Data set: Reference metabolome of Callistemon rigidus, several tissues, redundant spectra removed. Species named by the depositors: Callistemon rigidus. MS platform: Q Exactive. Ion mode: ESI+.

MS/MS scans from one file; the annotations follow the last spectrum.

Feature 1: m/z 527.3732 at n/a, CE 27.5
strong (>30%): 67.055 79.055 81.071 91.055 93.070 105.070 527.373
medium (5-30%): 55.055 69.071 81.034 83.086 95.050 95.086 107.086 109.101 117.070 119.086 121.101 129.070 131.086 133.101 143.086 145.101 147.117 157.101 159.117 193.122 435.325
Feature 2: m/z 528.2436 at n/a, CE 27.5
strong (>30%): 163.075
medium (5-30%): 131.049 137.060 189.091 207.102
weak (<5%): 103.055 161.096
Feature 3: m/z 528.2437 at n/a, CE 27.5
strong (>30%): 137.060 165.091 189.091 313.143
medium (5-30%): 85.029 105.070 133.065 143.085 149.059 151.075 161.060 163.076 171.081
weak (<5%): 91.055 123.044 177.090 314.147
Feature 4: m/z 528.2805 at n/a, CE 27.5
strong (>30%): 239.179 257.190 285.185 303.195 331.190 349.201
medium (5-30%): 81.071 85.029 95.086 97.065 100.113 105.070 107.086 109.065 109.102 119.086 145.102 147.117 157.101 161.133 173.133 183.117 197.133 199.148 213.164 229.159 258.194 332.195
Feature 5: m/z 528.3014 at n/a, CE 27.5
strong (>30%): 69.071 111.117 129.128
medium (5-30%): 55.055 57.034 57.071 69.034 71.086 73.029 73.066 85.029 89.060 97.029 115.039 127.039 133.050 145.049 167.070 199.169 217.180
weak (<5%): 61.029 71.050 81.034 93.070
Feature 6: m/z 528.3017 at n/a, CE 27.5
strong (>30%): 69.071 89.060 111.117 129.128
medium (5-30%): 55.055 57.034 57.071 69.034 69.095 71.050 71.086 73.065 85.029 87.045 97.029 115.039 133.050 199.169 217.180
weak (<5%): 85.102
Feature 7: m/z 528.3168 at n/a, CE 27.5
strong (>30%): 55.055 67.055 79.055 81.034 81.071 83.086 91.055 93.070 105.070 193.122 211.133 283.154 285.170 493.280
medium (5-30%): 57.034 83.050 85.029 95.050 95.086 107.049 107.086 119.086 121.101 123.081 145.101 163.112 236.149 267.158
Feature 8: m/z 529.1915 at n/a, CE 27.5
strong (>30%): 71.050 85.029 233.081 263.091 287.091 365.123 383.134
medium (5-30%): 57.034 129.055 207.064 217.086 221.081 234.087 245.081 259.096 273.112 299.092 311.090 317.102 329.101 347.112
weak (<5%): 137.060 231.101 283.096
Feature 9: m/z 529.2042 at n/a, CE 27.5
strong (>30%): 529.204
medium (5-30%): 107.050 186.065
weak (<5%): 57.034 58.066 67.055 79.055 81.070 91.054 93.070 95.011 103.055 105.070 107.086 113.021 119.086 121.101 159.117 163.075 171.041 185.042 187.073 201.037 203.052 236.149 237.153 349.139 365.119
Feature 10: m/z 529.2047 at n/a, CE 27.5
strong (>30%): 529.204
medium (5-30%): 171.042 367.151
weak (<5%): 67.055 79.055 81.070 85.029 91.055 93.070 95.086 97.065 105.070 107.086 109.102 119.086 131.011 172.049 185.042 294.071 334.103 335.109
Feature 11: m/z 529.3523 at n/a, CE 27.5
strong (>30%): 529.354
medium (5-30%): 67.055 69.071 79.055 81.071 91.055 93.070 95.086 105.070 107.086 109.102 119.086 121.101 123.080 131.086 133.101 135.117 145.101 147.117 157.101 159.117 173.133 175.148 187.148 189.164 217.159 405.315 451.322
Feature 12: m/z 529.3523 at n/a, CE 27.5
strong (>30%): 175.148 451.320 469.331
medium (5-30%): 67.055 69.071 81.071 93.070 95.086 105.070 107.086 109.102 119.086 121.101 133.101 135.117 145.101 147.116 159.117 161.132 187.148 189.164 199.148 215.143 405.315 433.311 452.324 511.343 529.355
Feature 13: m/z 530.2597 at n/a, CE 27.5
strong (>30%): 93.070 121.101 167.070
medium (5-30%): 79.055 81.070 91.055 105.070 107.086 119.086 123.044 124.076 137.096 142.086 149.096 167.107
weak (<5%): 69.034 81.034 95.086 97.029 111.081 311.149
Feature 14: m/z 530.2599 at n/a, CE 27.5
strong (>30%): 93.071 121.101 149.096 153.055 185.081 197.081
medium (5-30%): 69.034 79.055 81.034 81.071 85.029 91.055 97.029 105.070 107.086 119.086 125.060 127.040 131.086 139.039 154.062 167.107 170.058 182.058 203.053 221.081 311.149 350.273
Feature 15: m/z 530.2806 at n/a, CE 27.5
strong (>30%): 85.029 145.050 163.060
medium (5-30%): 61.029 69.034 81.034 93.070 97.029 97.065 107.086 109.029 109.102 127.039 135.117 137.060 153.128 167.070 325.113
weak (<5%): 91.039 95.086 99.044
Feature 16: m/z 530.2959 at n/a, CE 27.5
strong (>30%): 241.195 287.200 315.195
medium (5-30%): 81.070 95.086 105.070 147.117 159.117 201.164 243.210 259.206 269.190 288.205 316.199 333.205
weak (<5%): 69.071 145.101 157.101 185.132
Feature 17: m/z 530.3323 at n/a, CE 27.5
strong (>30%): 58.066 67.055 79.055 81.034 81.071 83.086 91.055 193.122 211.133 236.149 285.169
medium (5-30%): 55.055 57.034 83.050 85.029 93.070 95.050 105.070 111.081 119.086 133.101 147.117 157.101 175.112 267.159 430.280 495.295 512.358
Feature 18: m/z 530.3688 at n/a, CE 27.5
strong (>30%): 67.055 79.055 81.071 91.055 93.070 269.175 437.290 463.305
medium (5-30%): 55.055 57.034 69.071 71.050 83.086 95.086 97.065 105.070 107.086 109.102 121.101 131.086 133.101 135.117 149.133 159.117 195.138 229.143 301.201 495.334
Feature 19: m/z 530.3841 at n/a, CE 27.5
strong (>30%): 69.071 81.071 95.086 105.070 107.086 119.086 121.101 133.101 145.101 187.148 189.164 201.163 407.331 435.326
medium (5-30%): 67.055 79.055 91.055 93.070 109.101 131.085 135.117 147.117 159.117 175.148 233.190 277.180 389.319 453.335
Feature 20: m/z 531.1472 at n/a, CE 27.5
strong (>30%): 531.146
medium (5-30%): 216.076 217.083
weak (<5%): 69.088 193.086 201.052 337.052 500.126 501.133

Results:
1 (527.3732): The ion is C33H51O5+. Confidence 0.97.
2 (528.2436): Ion C25H38NO11+, likely [M+NH4]+ of C25H34O11; structure open.
3 (528.2437): Ion C25H38NO11+, likely [M+NH4]+ of C25H34O11; structure open. Confidence 0.96.
4 (528.2805): Ion C26H42NO10+, likely [M+NH4]+ of C26H38O10; structure open. Confidence 0.96.
5 (528.3014): Ion C23H46NO12+, likely [M+NH4]+ of C23H42O12; structure open. Confidence 0.95.
6 (528.3017): Ion C23H46NO12+, likely [M+NH4]+ of C23H42O12; structure open. Confidence 0.95.
7 (528.3168): Ion C27H46NO9+, likely [M+NH4]+ of C27H42O9; structure open.
8 (529.1915): Ion C24H33O13+, likely [M+H]+ of C24H32O13; structure open. Class: Organooxygen compounds. Confidence 0.95.
9 (529.2042): Ion C26H34NaO10+, likely [M+Na]+ of C26H34O10; structure open. Confidence 0.97.
10 (529.2047): Ion C26H34NaO10+, likely [M+Na]+ of C26H34O10; structure open. Confidence 0.98.
11 (529.3523): The ion is C32H49O6+. Class: Prenol lipids.
12 (529.3523): Ion C32H49O6+, likely [M+H]+ of C32H48O6; structure open. Class: Prenol lipids.
13 (530.2597): The ion is C25H40NO11+. Confidence 1.00.
14 (530.2599): Tentative composition C25H40NO11+.
Chance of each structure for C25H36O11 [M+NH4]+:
  CC(=CCO)CCC=C(C)C(=O)OC1C=C(CO)C2C(OC3OC(CO)C(O)C(O)C3O)OC=CC12: 14%
  CC(=CCO)CCC=C(C)C(=O)OCC1=CC(O)C2C=COC(OC3OC(CO)C(O)C(O)C3O)C12: 6%
  none of these: 80%
15 (530.2806): Ion C22H44NO13+, likely [M+NH4]+ of C22H40O13; structure open. Confidence 0.99.
16 (530.2959): Ion C26H44NO10+, likely [M+NH4]+ of C26H40O10; structure open.
17 (530.3323): The ion is C27H48NO9+. Confidence 0.97.
18 (530.3688): Ion C28H52NO8+, likely [M+NH4]+ of C28H48O8; structure open. Confidence 0.99.
19 (530.3841): Ion C32H52NO5+, likely [M+NH4]+ of C32H48O5; structure open. Confidence 0.95.
20 (531.1472): Ion C24H28NaO12+, likely [M+Na]+ of C24H28O12; structure open.
